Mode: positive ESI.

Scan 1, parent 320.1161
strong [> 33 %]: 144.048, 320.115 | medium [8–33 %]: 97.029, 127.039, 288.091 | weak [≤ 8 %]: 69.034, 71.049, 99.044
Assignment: Best formula C13H21NO6S as [M+H]+; not identified further. RT = 0.3 min.
Fragment ions: m/z 69.034 C4H5O+; m/z 97.029 C5H5O2+; m/z 127.039 C6H7O3+; m/z 144.048 C6H10NOS+; m/z 288.091 C12H18NO5S+ loss of CH4O; m/z 320.115 precursor

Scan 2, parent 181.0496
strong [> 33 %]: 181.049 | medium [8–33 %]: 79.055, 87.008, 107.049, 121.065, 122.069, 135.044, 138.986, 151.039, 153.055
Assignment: The ion is C9H9O4+. RT = 0.8 min.
Fragment ions: m/z 79.055 C6H7+; m/z 87.008 C3H3O3+ loss of C6H6O; m/z 107.049 C7H7O+ loss of C2H2O3; m/z 135.044 C8H7O2+ loss of CH2O2; m/z 151.039 C8H7O3+ loss of CH2O; m/z 153.055 C8H9O3+ loss of CO; m/z 181.049 precursor

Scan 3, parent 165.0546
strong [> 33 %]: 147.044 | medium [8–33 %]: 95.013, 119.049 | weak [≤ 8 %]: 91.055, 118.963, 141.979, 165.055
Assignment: The ion is C9H9O3+. Likely class: Cinnamic acids and derivatives. RT = 2.1 min.
Fragment ions: m/z 91.055 C7H7+ loss of C2H2O3; m/z 95.013 C5H3O2+ loss of C4H6O; m/z 119.049 C8H7O+ loss of CH2O2; m/z 147.044 C9H7O2+ loss of H2O; m/z 165.055 precursor

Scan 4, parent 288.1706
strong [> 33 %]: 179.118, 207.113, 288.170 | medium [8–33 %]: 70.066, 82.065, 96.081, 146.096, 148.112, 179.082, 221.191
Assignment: The ion is C16H22N3O2+. RT = 2.3 min.
Fragment ions: m/z 70.066 C4H8N+; m/z 82.065 C5H8N+; m/z 96.081 C6H10N+; m/z 146.096 C10H12N+; m/z 148.112 C10H14N+; m/z 179.082 C9H11N2O2+; m/z 179.118 C10H15N2O+; m/z 207.113 C11H15N2O2+ loss of C5H7N; m/z 288.170 precursor

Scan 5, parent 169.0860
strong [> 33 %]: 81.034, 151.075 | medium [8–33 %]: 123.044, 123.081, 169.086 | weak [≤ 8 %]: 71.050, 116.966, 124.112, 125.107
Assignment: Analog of Phloroglucinol (Oc1cc(O)cc(O)c1); mass difference +42.0470, +C3H6. (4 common, 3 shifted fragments) Formula C9H12O3, [M+H]+. The scaffold is a hypothesis. RT = 2.3 min.
Fragment ions: m/z 71.050 C4H7O+ loss of C5H6O2; m/z 81.034 C5H5O+ loss of C4H8O2; m/z 123.081 C8H11O+ loss of CH2O2; m/z 151.075 C9H11O2+ loss of H2O; m/z 169.086 precursor

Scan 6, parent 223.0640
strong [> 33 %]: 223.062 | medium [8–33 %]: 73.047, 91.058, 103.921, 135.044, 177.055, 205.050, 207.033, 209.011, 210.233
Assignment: No annotation. RT = 2.5 min

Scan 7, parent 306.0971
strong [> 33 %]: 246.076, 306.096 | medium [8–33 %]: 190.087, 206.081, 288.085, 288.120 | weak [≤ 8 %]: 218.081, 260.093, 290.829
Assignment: Ion C15H16NO6+, likely [M+H]+ of C15H15NO6; structure open. RT = 2.6 min.
Fragment ions: m/z 190.087 C11H12NO2+; m/z 206.081 C11H12NO3+; m/z 218.081 C12H12NO3+ loss of C3H4O3; m/z 246.076 C13H12NO4+ loss of C2H4O2; m/z 260.093 C14H14NO4+ loss of CH2O2; m/z 306.096 precursor

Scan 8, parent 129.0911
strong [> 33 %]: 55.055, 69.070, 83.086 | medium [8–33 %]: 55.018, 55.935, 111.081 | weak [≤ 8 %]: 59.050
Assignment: Ion C7H13O2+, likely [M+H]+ of C7H12O2; structure open. Likely class: Lactones. RT = 2.6 min.
Fragment ions: m/z 55.018 C3H3O+ loss of C4H10O; m/z 55.055 C4H7+ loss of C3H6O2; m/z 59.050 C3H7O+ loss of C4H6O; m/z 69.070 C5H9+ loss of C2H4O2; m/z 83.086 C6H11+ loss of CH2O2; m/z 111.081 C7H11O+ loss of H2O
Possible structures for C7H12O2 [M+H]+ (probability): CCC1CCCC(=O)O1 (4%); 4-butan-2-yloxetan-2-one, CCC(C)C1CC(=O)O1 (4%); CC1CCC(=O)OC1C (4%); not listed (88%)

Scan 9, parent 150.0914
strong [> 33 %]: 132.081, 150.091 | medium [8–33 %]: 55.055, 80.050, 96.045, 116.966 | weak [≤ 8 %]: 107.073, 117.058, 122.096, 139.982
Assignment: The ion is C9H12NO+. May be an in-source fragment. RT = 3.4 min.
Fragment ions: m/z 55.055 C4H7+ loss of C5H5NO; m/z 80.050 C5H6N+ loss of C4H6O; m/z 96.045 C5H6NO+ loss of C4H6; m/z 122.096 C8H12N+ loss of CO; m/z 132.081 C9H10N+ loss of H2O; m/z 150.091 precursor

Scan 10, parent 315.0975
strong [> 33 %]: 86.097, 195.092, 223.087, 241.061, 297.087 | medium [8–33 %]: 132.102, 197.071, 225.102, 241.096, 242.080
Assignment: Ion C16H15N2O5+, likely [M+H]+ of C16H14N2O5; structure open. RT = 3.5 min.
Fragment ions: m/z 195.092 C13H11N2+; m/z 197.071 C12H9N2O+; m/z 223.087 C14H11N2O+ loss of C2H4O4; m/z 225.102 C14H13N2O+ loss of C2H2O4; m/z 241.061 C13H9N2O3+ loss of C3H6O2; m/z 297.087 C16H13N2O4+ loss of H2O

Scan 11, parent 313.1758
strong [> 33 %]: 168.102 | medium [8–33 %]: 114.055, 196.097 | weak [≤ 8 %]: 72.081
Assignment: Ion C15H25N2O5+, likely [M+H]+ of C15H24N2O5; structure open. Likely class: Carboxylic acids and derivatives. RT = 3.5 min.
Fragment ions: m/z 72.081 C4H10N+; m/z 114.055 C5H8NO2+; m/z 168.102 C9H14NO2+; m/z 196.097 C10H14NO3+

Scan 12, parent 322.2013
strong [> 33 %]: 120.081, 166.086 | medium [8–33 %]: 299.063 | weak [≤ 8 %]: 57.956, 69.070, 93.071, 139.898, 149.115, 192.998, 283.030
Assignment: Ion C18H28NO4+, likely [M+H]+ of C18H27NO4; structure open. Likely class: Carboxylic acids and derivatives. RT = 3.8 min.
Fragment ions: m/z 69.070 C5H9+; m/z 93.071 C7H9+; m/z 120.081 C8H10N+; m/z 166.086 C9H12NO2+

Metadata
Listed for the study as a whole: Botrytis cinerea, Bacillus subtilis
Instrument: Q Exactive HF
Method: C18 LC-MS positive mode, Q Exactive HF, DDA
Dataset: Botrytis-Bacillus - Interaction
Tags: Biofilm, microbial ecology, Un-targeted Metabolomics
